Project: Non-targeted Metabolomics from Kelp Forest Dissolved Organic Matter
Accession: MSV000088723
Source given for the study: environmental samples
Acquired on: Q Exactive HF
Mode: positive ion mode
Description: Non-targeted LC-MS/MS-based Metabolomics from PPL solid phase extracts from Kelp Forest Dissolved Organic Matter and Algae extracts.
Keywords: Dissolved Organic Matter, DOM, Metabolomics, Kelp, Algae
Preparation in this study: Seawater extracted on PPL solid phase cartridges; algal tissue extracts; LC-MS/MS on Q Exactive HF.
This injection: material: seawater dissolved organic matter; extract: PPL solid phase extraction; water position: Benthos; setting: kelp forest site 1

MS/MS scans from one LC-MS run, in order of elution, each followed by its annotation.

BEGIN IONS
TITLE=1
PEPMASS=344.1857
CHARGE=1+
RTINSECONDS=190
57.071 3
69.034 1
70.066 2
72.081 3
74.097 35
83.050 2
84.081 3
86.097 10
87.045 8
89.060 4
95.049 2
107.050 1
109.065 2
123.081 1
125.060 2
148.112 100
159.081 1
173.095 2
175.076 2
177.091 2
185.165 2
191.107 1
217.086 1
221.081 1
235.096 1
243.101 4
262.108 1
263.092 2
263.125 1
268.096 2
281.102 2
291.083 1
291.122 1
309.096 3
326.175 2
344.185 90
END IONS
Ion formula C20H26NO4+; adduct and structure open.
Assigned peaks: 74.097 C4H12N+; 86.097 C5H12N+; 87.045 C4H7O2+; 148.112 C10H14N+ loss of C10H12O4; 344.185 C20H26NO4+ precursor

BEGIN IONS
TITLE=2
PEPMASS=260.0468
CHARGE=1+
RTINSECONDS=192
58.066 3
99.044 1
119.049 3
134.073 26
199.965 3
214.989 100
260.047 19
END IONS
No annotation.

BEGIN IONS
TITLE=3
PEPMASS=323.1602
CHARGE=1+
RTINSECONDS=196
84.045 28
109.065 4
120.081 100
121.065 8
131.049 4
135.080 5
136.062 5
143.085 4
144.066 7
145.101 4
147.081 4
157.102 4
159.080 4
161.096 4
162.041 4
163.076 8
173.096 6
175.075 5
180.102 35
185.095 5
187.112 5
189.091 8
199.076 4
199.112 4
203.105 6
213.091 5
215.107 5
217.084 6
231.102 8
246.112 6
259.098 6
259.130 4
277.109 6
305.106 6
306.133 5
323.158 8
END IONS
Ion C16H23N2O5+, likely [M+H]+ of C16H22N2O5; structure open.
Assigned peaks: 84.045 C4H6NO+; 109.065 C7H9O+; 120.081 C8H10N+; 121.065 C8H9O+; 135.080 C9H11O+ loss of C7H12N2O4; 144.066 C6H10NO3+ loss of C10H13NO2; 145.101 C11H13+ loss of C5H10N2O5; 147.081 C10H11O+ loss of C6H12N2O4; 157.102 C12H13+ loss of C4H10N2O5; 159.080 C11H11O+ loss of C5H12N2O4; 161.096 C11H13O+ loss of C5H10N2O4; 163.076 C10H11O2+ loss of C6H12N2O3; 173.096 C12H13O+ loss of C4H10N2O4; 175.075 C11H11O2+ loss of C5H12N2O3; 180.102 C10H14NO2+ loss of C6H9NO3; 187.112 C13H15O+ loss of C3H8N2O4; 189.091 C12H13O2+ loss of C4H10N2O3; 199.112 C14H15O+ loss of C2H8N2O4; 213.091 C14H13O2+ loss of C2H10N2O3; 215.107 C14H15O2+ loss of C2H8N2O3; 231.102 C14H15O3+ loss of C2H8N2O2; 259.098 C15H15O4+ loss of CH8N2O; 306.133 C16H20NO5+ loss of NH3; 323.158 C16H23N2O5+ precursor
Structure candidates for C16H22N2O5 [M+H]+, most likely first: COC(=O)C(N)CCC(=O)NC(Cc1ccccc1)C(=O)OC (in silico) 0.19; none of these 0.81

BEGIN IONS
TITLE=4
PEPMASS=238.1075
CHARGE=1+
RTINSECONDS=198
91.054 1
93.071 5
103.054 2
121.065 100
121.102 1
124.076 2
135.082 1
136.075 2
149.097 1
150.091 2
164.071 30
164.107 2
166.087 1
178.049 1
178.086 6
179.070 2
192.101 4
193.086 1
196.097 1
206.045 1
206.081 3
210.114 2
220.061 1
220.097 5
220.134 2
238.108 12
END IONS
Ion C12H16NO4+, likely [M+H]+ of C12H15NO4; structure open.
Assigned peaks: 93.071 C7H9+ loss of C5H7NO4; 121.065 C8H9O+ loss of C4H7NO3; 164.071 C9H10NO2+ loss of C3H6O2; 178.086 C10H12NO2+ loss of C2H4O2; 220.097 C12H14NO3+ loss of H2O; 238.108 C12H16NO4+ precursor
Structure candidates for C12H15NO4 [M+H]+, most likely first: CC(C(=O)O)C(=O)NCCc1ccc(O)cc1 0.13; 4-[2-(4-hydroxyphenyl)ethylamino]-4-oxobutanoic acid, O=C(O)CCC(=O)NCCc1ccc(O)cc1 0.03; none of these 0.84

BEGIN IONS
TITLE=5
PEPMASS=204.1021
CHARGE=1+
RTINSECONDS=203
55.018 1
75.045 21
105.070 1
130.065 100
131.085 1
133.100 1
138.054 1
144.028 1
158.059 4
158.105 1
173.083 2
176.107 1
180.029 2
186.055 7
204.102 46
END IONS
Ion formula C12H14NO2+; adduct and structure open.
Assigned peaks: 75.045 C3H7O2+ loss of C9H7N; 130.065 C9H8N+ loss of C3H6O2; 158.059 C10H8NO+ loss of C2H6O; 204.102 C12H14NO2+ precursor

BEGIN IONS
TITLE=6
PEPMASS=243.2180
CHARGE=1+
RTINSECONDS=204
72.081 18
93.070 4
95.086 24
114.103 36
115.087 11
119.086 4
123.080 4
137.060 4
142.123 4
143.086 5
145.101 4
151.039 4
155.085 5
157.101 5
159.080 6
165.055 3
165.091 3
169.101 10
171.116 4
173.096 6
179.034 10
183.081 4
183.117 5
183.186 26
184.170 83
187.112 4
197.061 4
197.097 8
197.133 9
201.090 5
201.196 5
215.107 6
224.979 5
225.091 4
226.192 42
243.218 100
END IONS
Ion C12H27N4O+, likely [M+H]+ of C12H26N4O; structure open.
Assigned peaks: 72.081 C4H10N+ loss of C8H17N3O; 93.070 C7H9+ loss of C5H18N4O; 95.086 C7H11+ loss of C5H16N4O; 114.103 C5H12N3+ loss of C7H15NO; 115.087 C5H11N2O+ loss of C7H16N2; 119.086 C9H11+ loss of C3H16N4O; 123.080 C8H11O+ loss of C4H16N4; 142.123 C8H16NO+ loss of C4H11N3; 183.186 C11H23N2+ loss of CH4N2O; 184.170 C11H22NO+ loss of CH5N3; 201.196 C11H25N2O+ loss of CH2N2; 226.192 C12H24N3O+ loss of NH3; 243.218 C12H27N4O+ precursor

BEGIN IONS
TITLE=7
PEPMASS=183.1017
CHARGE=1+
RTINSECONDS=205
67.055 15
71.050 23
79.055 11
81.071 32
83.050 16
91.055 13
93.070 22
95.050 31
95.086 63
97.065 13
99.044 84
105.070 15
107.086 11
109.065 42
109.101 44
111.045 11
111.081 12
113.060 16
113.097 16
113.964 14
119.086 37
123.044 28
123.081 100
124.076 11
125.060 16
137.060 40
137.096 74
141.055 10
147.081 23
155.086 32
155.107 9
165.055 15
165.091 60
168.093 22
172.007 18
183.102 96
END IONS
Ion formula C10H15O3+; adduct and structure open.
Assigned peaks: 67.055 C5H7+ loss of C5H8O3; 71.050 C4H7O+ loss of C6H8O2; 79.055 C6H7+ loss of C4H8O3; 81.071 C6H9+ loss of C4H6O3; 83.050 C5H7O+ loss of C5H8O2; 91.055 C7H7+ loss of C3H8O3; 93.070 C7H9+ loss of C3H6O3; 95.050 C6H7O+ loss of C4H8O2; 95.086 C7H11+ loss of C3H4O3; 97.065 C6H9O+ loss of C4H6O2; 99.044 C5H7O2+ loss of C5H8O; 105.070 C8H9+ loss of C2H6O3; 107.086 C8H11+ loss of C2H4O3; 109.065 C7H9O+ loss of C3H6O2; 109.101 C8H13+ loss of C2H2O3; 111.045 C6H7O2+ loss of C4H8O; 111.081 C7H11O+ loss of C3H4O2; 113.060 C6H9O2+ loss of C4H6O; 113.097 C7H13O+ loss of C3H2O2; 119.086 C9H11+ loss of CH2O2 + H2O; 123.044 C7H7O2+ loss of C3H8O; 123.081 C8H11O+ loss of C2H4O2; 125.060 C7H9O2+ loss of C3H6O; 137.060 C8H9O2+ loss of C2H6O; 137.096 C9H13O+ loss of CH2O2; 141.055 C7H9O3+ loss of C3H6; 147.081 C10H11O+ loss of 2 H2O; 155.107 C9H15O2+ loss of CO; 165.091 C10H13O2+ loss of H2O; 183.102 C10H15O3+ precursor

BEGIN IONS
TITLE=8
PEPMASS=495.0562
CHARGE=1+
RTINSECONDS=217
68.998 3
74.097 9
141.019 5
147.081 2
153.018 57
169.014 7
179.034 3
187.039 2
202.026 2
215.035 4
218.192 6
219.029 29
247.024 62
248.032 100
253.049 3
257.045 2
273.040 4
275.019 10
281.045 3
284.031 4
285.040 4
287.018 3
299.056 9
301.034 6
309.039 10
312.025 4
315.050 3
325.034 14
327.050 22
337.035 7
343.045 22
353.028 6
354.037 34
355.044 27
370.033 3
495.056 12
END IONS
Ion formula C24H15O12+; adduct and structure open. Class: Tannins.
Assigned peaks: 141.019 C6H5O4+; 153.018 C7H5O4+; 169.014 C7H5O5+; 219.029 C11H7O5+; 247.024 C12H7O6+; 248.032 C12H8O6+•; 275.019 C13H7O7+; 285.040 C15H9O6+; 299.056 C16H11O6+ loss of C8H4O6; 301.034 C15H9O7+ loss of C9H6O5; 327.050 C17H11O7+ loss of C7H4O5; 343.045 C17H11O8+ loss of C7H4O4; 354.037 C18H10O8+•; 495.056 C24H15O12+ precursor

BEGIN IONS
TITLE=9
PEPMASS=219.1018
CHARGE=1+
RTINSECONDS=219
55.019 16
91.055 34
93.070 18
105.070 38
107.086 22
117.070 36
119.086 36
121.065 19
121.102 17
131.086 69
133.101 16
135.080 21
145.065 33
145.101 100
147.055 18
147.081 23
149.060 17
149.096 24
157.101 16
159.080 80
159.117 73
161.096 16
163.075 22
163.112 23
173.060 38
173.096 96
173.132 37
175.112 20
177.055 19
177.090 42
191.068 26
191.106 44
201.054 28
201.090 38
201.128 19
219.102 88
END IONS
Ion formula C13H15O3+; adduct and structure open.
Assigned peaks: 55.019 C3H3O+ loss of C10H12O2; 91.055 C7H7+ loss of C6H8O3; 93.070 C7H9+ loss of C6H6O3; 105.070 C8H9+ loss of C5H6O3; 107.086 C8H11+ loss of C5H4O3; 117.070 C9H9+ loss of C4H6O3; 119.086 C9H11+ loss of C4H4O3; 121.065 C8H9O+ loss of C5H6O2; 121.102 C9H13+ loss of C4H2O3; 131.086 C10H11+ loss of C3H4O3; 133.101 C10H13+ loss of C3H2O3; 135.080 C9H11O+ loss of C4H4O2; 145.065 C10H9O+ loss of C3H6O2; 145.101 C11H13+ loss of C2H2O3; 147.081 C10H11O+ loss of C3H4O2; 149.060 C9H9O2+ loss of C4H6O; 149.096 C10H13O+ loss of C3H2O2; 157.101 C12H13+ loss of CH2O3; 159.080 C11H11O+ loss of C2H4O2; 161.096 C11H13O+ loss of C2H2O2; 163.075 C10H11O2+ loss of C3H4O; 163.112 C11H15O+ loss of C2O2; 173.060 C11H9O2+ loss of C2H6O; 173.096 C12H13O+ loss of CH2O2; 175.112 C12H15O+ loss of CO2; 177.055 C10H9O3+ loss of C3H6; 219.102 C13H15O3+ precursor

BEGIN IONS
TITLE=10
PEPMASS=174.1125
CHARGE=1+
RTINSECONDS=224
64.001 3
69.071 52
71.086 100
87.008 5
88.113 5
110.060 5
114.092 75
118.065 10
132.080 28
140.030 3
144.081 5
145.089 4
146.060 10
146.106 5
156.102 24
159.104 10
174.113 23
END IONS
Ion C8H16NO3+, likely [M+H]+ of C8H15NO3; structure open.
Assigned peaks: 69.071 C5H9+ loss of C3H7NO3; 71.086 C5H11+ loss of C3H5NO3; 87.008 C3H3O3+ loss of C5H13N; 88.113 C5H14N+ loss of C3H2O3; 110.060 C6H8NO+ loss of C2H8O2; 114.092 C6H12NO+ loss of C2H4O2; 156.102 C8H14NO2+ loss of H2O; 174.113 C8H16NO3+ precursor
Structure candidates for C8H15NO3 [M+H]+, most likely first: 3-(3-methylbutylamino)-3-oxopropanoic acid, CC(C)CCNC(=O)CC(=O)O 0.08; 3-(2-methylbutylamino)-3-oxopropanoic acid, CCC(C)CNC(=O)CC(=O)O 0.07; none of these 0.85

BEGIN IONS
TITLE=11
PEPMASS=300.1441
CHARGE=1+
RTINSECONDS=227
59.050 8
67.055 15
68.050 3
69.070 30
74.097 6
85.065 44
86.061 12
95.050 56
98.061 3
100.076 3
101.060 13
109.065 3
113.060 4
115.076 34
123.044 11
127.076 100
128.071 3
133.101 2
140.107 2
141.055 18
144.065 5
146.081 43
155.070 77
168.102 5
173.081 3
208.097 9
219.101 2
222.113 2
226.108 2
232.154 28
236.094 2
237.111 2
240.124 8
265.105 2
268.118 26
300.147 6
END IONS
Ion formula C14H22NO6+; adduct and structure open.
Assigned peaks: 59.050 C3H7O+; 67.055 C5H7+; 69.070 C5H9+; 74.097 C4H12N+; 85.065 C5H9O+; 86.061 C4H8NO+; 95.050 C6H7O+; 101.060 C5H9O2+ loss of C9H13NO4; 113.060 C6H9O2+ loss of C8H13NO4; 115.076 C6H11O2+ loss of C8H11NO4; 123.044 C7H7O2+ loss of C7H15NO4; 127.076 C7H11O2+ loss of C7H11NO4; 141.055 C7H9O3+ loss of C7H13NO3; 144.065 C6H10NO3+ loss of C8H12O3; 146.081 C6H12NO3+ loss of C8H10O3; 155.070 C8H11O3+ loss of C6H11NO3; 168.102 C9H14NO2+ loss of C5H8O4; 208.097 C11H14NO3+ loss of C3H8O3; 240.124 C12H18NO4+ loss of C2H4O2; 268.118 C13H18NO5+ loss of CH4O; 300.147 C14H22NO6+ precursor

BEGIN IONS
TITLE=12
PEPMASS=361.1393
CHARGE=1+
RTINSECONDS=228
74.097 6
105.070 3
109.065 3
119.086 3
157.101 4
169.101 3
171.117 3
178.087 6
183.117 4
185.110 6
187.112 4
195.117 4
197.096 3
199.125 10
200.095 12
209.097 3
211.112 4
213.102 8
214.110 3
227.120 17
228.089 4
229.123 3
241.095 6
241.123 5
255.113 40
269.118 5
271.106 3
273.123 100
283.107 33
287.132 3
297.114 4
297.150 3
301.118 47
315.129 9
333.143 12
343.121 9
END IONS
Ion C18H21N2O6+, likely [M+H]+ of C18H20N2O6; structure open.
Assigned peaks: 74.097 C4H12N+; 157.101 C12H13+; 178.087 C10H12NO2+ loss of C8H9NO4; 183.117 C14H15+ loss of C4H6N2O6; 195.117 C15H15+ loss of C3H6N2O6; 200.095 C12H12N2O+•; 213.102 C13H13N2O+ loss of C5H8O5; 241.123 C16H17O2+ loss of C2H4N2O4; 255.113 C15H15N2O2+ loss of C3H6O4; 269.118 C17H17O3+ loss of CH4N2O3; 273.123 C15H17N2O3+ loss of C3H4O3
Structure candidates for C18H20N2O6 [M+H]+, most likely first: CC1=C(CCC(=O)O)C(=Cc2[nH]c(C=O)c(C)c2CCC(=O)O)NC1=O (in silico) 0.09; Cc1c(-c2[nH]c(C=O)c(CCC(=O)O)c2C)[nH]c(C=O)c1CCC(=O)O (in silico) 0.03; Cc1c(C=O)[nH]c(-c2[nH]c(C=O)c(C)c2CCC(=O)O)c1CCC(=O)O (in silico) 0.03; none of these 0.85

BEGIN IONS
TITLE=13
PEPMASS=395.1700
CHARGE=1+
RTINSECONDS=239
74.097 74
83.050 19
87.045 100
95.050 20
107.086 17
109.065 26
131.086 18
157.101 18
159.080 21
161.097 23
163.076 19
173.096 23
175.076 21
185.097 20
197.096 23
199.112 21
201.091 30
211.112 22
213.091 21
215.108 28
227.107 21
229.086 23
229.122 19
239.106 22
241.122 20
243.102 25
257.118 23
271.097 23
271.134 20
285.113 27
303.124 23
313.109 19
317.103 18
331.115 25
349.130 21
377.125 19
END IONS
Ion C20H27O8+, likely [M+H]+ of C20H26O8; structure open.
Assigned peaks: 83.050 C5H7O+; 87.045 C4H7O2+; 95.050 C6H7O+; 107.086 C8H11+; 109.065 C7H9O+; 131.086 C10H11+; 157.101 C12H13+; 159.080 C11H11O+; 161.097 C11H13O+; 163.076 C10H11O2+; 173.096 C12H13O+; 175.076 C11H11O2+; 185.097 C13H13O+; 197.096 C14H13O+ loss of C6H14O7; 199.112 C14H15O+ loss of C6H12O7; 201.091 C13H13O2+ loss of C7H14O6; 211.112 C15H15O+ loss of C5H12O7; 213.091 C14H13O2+ loss of C6H14O6; 215.108 C14H15O2+ loss of C6H12O6; 227.107 C15H15O2+ loss of C5H12O6; 229.086 C14H13O3+ loss of C6H14O5; 229.122 C15H17O2+ loss of C5H10O6; 241.122 C16H17O2+ loss of C4H10O6; 243.102 C15H15O3+ loss of C5H12O5; 257.118 C16H17O3+ loss of C4H10O5; 271.134 C17H19O3+ loss of C3H8O5; 285.113 C17H17O4+ loss of C3H10O4; 303.124 C17H19O5+ loss of C3H8O3; 317.103 C17H17O6+ loss of C3H10O2; 349.130 C18H21O7+ loss of C2H6O

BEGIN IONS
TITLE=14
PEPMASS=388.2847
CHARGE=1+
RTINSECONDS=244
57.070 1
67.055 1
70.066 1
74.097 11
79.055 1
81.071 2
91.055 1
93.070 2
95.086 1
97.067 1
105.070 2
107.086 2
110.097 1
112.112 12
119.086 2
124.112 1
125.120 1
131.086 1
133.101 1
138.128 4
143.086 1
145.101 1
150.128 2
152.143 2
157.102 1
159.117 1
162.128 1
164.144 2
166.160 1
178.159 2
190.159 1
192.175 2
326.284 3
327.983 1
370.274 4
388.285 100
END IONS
Ion formula C24H38NO3+; adduct and structure open.
Assigned peaks: 57.070 C4H9+; 67.055 C5H7+; 70.066 C4H8N+; 74.097 C4H12N+; 79.055 C6H7+; 81.071 C6H9+; 91.055 C7H7+; 93.070 C7H9+; 95.086 C7H11+; 105.070 C8H9+; 107.086 C8H11+; 110.097 C7H12N+; 112.112 C7H14N+; 119.086 C9H11+; 124.112 C8H14N+; 131.086 C10H11+; 133.101 C10H13+; 138.128 C9H16N+; 143.086 C11H11+; 145.101 C11H13+; 150.128 C10H16N+; 152.143 C10H18N+; 157.102 C12H13+; 159.117 C12H15+; 162.128 C11H16N+; 164.144 C11H18N+; 166.160 C11H20N+; 178.159 C12H20N+; 190.159 C13H20N+ loss of C11H18O3; 192.175 C13H22N+ loss of C11H16O3; 326.284 C23H36N+ loss of CH2O3; 370.274 C24H36NO2+ loss of H2O; 388.285 C24H38NO3+ precursor

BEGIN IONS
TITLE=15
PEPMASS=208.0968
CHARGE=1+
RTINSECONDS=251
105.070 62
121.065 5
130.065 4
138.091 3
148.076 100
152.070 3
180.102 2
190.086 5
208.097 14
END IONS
Ion C11H14NO3+, likely [M+H]+ of C11H13NO3; structure open.
Assigned peaks: 105.070 C8H9+ loss of C3H5NO3; 121.065 C8H9O+ loss of C3H5NO2; 148.076 C9H10NO+ loss of C2H4O2; 190.086 C11H12NO2+ loss of H2O; 208.097 C11H14NO3+ precursor
Structure candidates for C11H13NO3 [M+H]+, most likely first: methyl 2-oxo-2-(2-phenylethylamino)acetate, COC(=O)C(=O)NCCc1ccccc1 0.22; 3-oxo-3-(2-phenylethylamino)propanoic acid, O=C(O)CC(=O)NCCc1ccccc1 (in silico) 0.14; none of these 0.64

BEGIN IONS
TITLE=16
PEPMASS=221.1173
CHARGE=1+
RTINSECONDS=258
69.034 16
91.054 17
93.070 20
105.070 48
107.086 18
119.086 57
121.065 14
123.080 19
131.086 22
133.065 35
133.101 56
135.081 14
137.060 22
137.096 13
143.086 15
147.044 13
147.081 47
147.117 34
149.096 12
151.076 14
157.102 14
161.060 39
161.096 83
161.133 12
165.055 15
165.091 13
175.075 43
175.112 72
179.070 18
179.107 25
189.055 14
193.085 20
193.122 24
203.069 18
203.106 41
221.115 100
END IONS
Level 3: related to the [M+H-2H2O]+ ion of artemisinin, CC1CCC2C(C)C(=O)OC3OC4(C)CCC1C32OO4, with -C2H2 (-26.0157 Da). Ion formula C13H17O3+. The scaffold is a hypothesis.
Assigned peaks: 69.034 C4H5O+ loss of C9H12O2; 91.054 C7H7+ loss of C6H10O3; 93.070 C7H9+ loss of C6H8O3; 105.070 C8H9+ loss of C5H8O3; 107.086 C8H11+ loss of C5H6O3; 119.086 C9H11+ loss of C4H6O3; 121.065 C8H9O+ loss of C5H8O2; 123.080 C8H11O+ loss of C5H6O2; 131.086 C10H11+ loss of C3H6O3; 133.065 C9H9O+ loss of C4H8O2; 133.101 C10H13+ loss of C3H4O3; 135.081 C9H11O+ loss of C4H6O2; 143.086 C11H11+ loss of C2H6O3; 147.081 C10H11O+ loss of C3H6O2; 147.117 C11H15+ loss of C2H2O3; 149.096 C10H13O+ loss of C3H4O2; 151.076 C9H11O2+ loss of C4H6O; 157.102 C12H13+ loss of CH2O2 + H2O; 161.096 C11H13O+ loss of C2H4O2; 165.091 C10H13O2+ loss of C3H4O; 175.112 C12H15O+ loss of CH2O2; 179.107 C11H15O2+ loss of C2H2O; 193.122 C12H17O2+ loss of CO; 203.106 C13H15O2+ loss of H2O

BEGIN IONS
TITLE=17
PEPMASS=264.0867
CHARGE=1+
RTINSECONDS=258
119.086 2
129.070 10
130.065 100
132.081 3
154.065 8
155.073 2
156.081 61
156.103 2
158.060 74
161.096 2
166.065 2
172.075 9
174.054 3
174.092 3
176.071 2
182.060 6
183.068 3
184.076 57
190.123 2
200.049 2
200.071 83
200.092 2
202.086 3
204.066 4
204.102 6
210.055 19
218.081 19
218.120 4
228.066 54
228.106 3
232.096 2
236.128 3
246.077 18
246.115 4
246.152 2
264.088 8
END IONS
Best formula C13H13NO5 as [M+H]+; not identified further.
Assigned peaks: 129.070 C10H9+ loss of C3H5NO5; 130.065 C9H8N+ loss of C4H6O5; 154.065 C11H8N+ loss of C2H6O5; 156.081 C11H10N+ loss of C2H4O5; 158.060 C10H8NO+ loss of C3H6O4; 172.075 C11H10NO+ loss of C2H4O4; 182.060 C12H8NO+ loss of CH6O4; 184.076 C12H10NO+ loss of CH4O4; 200.071 C12H10NO2+ loss of CH2O2 + H2O; 204.066 C11H10NO3+ loss of C2H4O2; 210.055 C13H8NO2+ loss of 3 H2O; 218.081 C12H12NO3+ loss of CH2O2; 228.066 C13H10NO3+ loss of 2 H2O; 246.077 C13H12NO4+ loss of H2O; 264.088 C13H14NO5+ precursor

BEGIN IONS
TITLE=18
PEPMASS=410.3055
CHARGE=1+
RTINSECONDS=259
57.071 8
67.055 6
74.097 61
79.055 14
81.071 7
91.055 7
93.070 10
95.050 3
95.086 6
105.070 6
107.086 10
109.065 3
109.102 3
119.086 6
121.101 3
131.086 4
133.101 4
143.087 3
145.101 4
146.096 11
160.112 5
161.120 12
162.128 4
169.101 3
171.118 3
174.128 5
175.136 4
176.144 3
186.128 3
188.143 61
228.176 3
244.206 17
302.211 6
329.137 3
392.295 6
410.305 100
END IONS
Ion formula C27H40NO2+; adduct and structure open.
Assigned peaks: 57.071 C4H9+; 67.055 C5H7+; 74.097 C4H12N+; 79.055 C6H7+; 81.071 C6H9+; 91.055 C7H7+; 93.070 C7H9+; 95.050 C6H7O+; 95.086 C7H11+; 105.070 C8H9+; 107.086 C8H11+; 109.065 C7H9O+; 109.102 C8H13+; 119.086 C9H11+; 121.101 C9H13+; 131.086 C10H11+; 133.101 C10H13+; 143.087 C11H11+; 145.101 C11H13+; 146.096 C10H12N+; 160.112 C11H14N+; 161.120 C11H15N+•; 162.128 C11H16N+; 171.118 C13H15+; 174.128 C12H16N+; 176.144 C12H18N+; 186.128 C13H16N+; 188.143 C13H18N+; 228.176 C16H22N+ loss of C11H18O2; 244.206 C17H26N+ loss of C10H14O2; 302.211 C19H28NO2+ loss of C8H12; 392.295 C27H38NO+ loss of H2O; 410.305 C27H40NO2+ precursor
